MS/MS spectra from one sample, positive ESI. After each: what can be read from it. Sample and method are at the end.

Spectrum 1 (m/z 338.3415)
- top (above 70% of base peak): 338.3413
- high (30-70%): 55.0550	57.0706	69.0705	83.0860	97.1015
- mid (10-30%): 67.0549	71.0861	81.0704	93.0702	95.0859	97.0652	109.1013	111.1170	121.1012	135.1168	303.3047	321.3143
Fragment formulas: 83.0860 C6H11+, 69.0705 C5H9+, 55.0550 C4H7+. [M+H]+ of FA 22:1 amide, C22H43NO; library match, given at the level the spectrum supports. Double-bond position and branching are not determined. Belongs to fatty acid amide. Elutes at 546 s.

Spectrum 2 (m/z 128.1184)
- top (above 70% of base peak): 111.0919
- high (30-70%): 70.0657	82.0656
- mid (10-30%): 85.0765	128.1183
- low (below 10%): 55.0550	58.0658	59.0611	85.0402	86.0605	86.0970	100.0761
Ion C6H14N3+, likely [M+H]+ of C6H13N3; structure open. Elutes at 554 s.
Chance of each structure for C6H13N3 [M+H]+: 2-(2-methyl-4,5-dihydroimidazol-1-yl)ethanamine, CC1=NCCN1CCN (0.23); (2-methyl-1,4,5,6-tetrahydropyrimidin-6-yl)methanamine, CC1=NCCC(CN)N1 (0.06); 2,6-dimethyl-1,4,5,6-tetrahydropyrimidin-4-amine, CC1=NC(N)CC(C)N1 (0.04); other (0.67)

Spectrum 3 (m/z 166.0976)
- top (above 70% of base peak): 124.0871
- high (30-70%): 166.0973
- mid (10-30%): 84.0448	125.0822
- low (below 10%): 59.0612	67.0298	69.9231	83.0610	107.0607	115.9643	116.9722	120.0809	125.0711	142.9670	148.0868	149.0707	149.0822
Fragment formulas: 125.0711 C6H9N2O+, 124.0871 C6H10N3+, 84.0448 C4H6NO+, 83.0610 C4H7N2+. Ion C8H12N3O+, likely [M+H]+ of C8H11N3O; structure open. Elutes at 551 s.
Chance of each structure for C8H11N3O [M+H]+: N-(2,5-dimethylpyrimidin-4-yl)acetamide, CC(=O)Nc1nc(C)ncc1C (in silico) (0.09); CC(=O)Nc1cnc(C)nc1C (in silico) (0.04); CC(=O)Nc1nc(C)cnc1C (in silico) (0.04); other (0.83)

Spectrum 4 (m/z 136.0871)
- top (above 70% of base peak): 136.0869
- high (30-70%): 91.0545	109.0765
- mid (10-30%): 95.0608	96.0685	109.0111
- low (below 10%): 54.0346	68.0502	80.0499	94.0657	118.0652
The ion is C7H10N3+. Elutes at 541 s.

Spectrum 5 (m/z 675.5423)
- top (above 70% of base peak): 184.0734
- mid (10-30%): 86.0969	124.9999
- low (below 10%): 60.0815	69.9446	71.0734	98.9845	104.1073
Assigned ions: 184.0734 C5H15NO4P+, 124.9999 C2H6O4P+, 86.0969 C5H12N+, 60.0815 C3H10N+. SM 32:1;O2, C37H75N2O6P, [M+H]+; sphingomyelin by its class-specific fragments. Sum composition; the individual chains are not resolved. Elutes at 545 s.

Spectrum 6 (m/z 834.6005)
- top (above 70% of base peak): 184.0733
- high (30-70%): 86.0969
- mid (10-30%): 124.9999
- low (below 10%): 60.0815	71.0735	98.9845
phosphatidylcholine; PC 40:6; C48H84NO8P; [M+H]+. Only the total of carbons and double bonds is known. Elutes at 548 s.

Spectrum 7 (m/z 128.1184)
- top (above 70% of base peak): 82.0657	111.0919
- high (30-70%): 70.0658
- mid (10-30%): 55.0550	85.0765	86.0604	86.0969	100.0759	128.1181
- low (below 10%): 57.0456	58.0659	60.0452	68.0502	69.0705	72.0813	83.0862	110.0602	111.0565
The ion is C6H14N3+. Elutes at 541 s.

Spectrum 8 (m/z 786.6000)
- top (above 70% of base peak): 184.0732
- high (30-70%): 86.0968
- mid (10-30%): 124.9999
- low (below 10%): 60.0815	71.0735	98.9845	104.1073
Fragment formulas: 184.0732 C5H15NO4P+, 124.9999 C2H6O4P+, 86.0968 C5H12N+, 60.0815 C3H10N+. Lipid: PC 36:2 (C44H84NO8P, [M+H]+). Sum composition; the individual chains are not resolved. Elutes at 550 s.

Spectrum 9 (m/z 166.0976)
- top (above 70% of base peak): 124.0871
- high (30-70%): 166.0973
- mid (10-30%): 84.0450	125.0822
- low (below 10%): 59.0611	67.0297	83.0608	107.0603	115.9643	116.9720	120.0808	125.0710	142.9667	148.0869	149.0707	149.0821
Fragment formulas: 124.0871 C6H10N3+, 84.0450 C4H6NO+. Ion C8H12N3O+, likely [M+H]+ of C8H11N3O; structure open. Elutes at 541 s.
Chance of each structure for C8H11N3O [M+H]+: N-(2,5-dimethylpyrimidin-4-yl)acetamide, CC(=O)Nc1nc(C)ncc1C (in silico) (0.09); CC(=O)Nc1cnc(C)nc1C (in silico) (0.04); CC(=O)Nc1nc(C)cnc1C (in silico) (0.04); other (0.83)

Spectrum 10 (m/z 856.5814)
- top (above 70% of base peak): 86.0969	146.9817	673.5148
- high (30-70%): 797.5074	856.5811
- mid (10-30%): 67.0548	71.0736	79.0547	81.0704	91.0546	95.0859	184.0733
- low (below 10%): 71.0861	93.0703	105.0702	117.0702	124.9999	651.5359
Ion C48H84NNaO8P+, likely [M+Na]+ of C48H84NO8P; structure open. Class: Glycerophospholipids. Elutes at 544 s.

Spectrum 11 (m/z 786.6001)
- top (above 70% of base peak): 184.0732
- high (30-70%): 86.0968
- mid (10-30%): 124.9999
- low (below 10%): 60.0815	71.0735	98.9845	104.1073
Lipid: PC 36:2 (C44H84NO8P, [M+H]+). Only the total of carbons and double bonds is known. Elutes at 540 s.

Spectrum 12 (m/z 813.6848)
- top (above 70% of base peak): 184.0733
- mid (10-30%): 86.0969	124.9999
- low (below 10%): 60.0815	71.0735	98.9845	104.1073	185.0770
SM 42:2;O2, C47H93N2O6P, [M+H]+; sphingomyelin by its class-specific fragments. Only the total of carbons and double bonds is known. Elutes at 547 s.

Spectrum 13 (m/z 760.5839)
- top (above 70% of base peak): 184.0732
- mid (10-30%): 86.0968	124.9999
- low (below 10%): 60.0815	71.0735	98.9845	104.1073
Lipid: PC 34:1 (C42H82NO8P, [M+H]+). Sum composition; the individual chains are not resolved. Elutes at 544 s.

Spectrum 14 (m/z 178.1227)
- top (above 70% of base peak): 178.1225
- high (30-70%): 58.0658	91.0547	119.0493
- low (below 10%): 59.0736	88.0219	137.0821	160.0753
Fragments: 119.0493 C8H7O+, 91.0547 C7H7+. The ion is C11H16NO+. Elutes at 545 s.
Chance of each structure for C11H16NO [M]+: trimethyl(phenacyl)azanium, C[N+](C)(C)CC(=O)c1ccccc1 (0.45); (4-formylphenyl)methyl-trimethylazanium, C[N+](C)(C)Cc1ccc(C=O)cc1 (0.07); trimethyl-(2-oxo-1-phenylethyl)azanium, C[N+](C)(C)C(C=O)c1ccccc1 (0.04); other (0.44)

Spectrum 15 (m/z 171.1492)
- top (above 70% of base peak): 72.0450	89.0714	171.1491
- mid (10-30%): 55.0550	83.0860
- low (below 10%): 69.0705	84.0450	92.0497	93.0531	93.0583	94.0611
Assigned ions: 89.0714 C3H9N2O+, 83.0860 C6H11+, 72.0450 C3H6NO+. The ion is C9H19N2O+. May be an in-source fragment. Elutes at 543 s.

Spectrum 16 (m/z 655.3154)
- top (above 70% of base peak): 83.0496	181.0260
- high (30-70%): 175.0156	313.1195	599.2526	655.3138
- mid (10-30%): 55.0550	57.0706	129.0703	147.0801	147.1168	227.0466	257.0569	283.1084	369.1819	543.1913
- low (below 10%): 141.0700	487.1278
Precursor ion composition C23H48N6NaO14+; no structure assigned. Elutes at 553 s.

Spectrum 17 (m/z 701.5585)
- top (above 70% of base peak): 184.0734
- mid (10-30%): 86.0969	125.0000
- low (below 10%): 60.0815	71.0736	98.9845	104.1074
Assigned ions: 184.0734 C5H15NO4P+, 86.0969 C5H12N+. sphingomyelin; SM 34:2;O2; C39H77N2O6P; [M+H]+. Elutes at 541 s.

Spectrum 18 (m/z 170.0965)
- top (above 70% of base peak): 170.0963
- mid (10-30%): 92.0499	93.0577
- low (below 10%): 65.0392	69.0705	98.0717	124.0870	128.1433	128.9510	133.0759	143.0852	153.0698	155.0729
The ion is C12H12N+. Class: Benzene and substituted derivatives. May be an in-source fragment. Elutes at 548 s.

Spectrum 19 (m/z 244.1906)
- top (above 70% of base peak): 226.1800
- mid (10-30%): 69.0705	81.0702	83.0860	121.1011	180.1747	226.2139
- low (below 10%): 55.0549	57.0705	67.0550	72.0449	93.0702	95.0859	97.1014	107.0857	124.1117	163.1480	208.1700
Ion C13H26NO3+, likely [M+H]+ of C13H25NO3; structure open. Class: Fatty Acyls. Elutes at 547 s.
Chance of each structure for C13H25NO3 [M+H]+: 13-amino-13-oxotridecanoic acid, NC(=O)CCCCCCCCCCCC(=O)O (in silico) (0.21); other (0.79)

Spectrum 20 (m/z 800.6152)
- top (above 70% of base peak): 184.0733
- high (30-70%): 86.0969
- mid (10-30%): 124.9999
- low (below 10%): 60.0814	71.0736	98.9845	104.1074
The ion is C45H87NO8P+. Class: Glycerophospholipids. Elutes at 547 s.

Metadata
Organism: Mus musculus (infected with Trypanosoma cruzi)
Mass spectrometer: Q Exactive
Sample metadata: extract: methanol (100%); health: acute Chagas disease; latitude and longitude as deposited: 35.19 N, 97.44 W; method: polar C18, positive mode, Q Exactive; treatment: untreated; material: blood plasma
Dataset: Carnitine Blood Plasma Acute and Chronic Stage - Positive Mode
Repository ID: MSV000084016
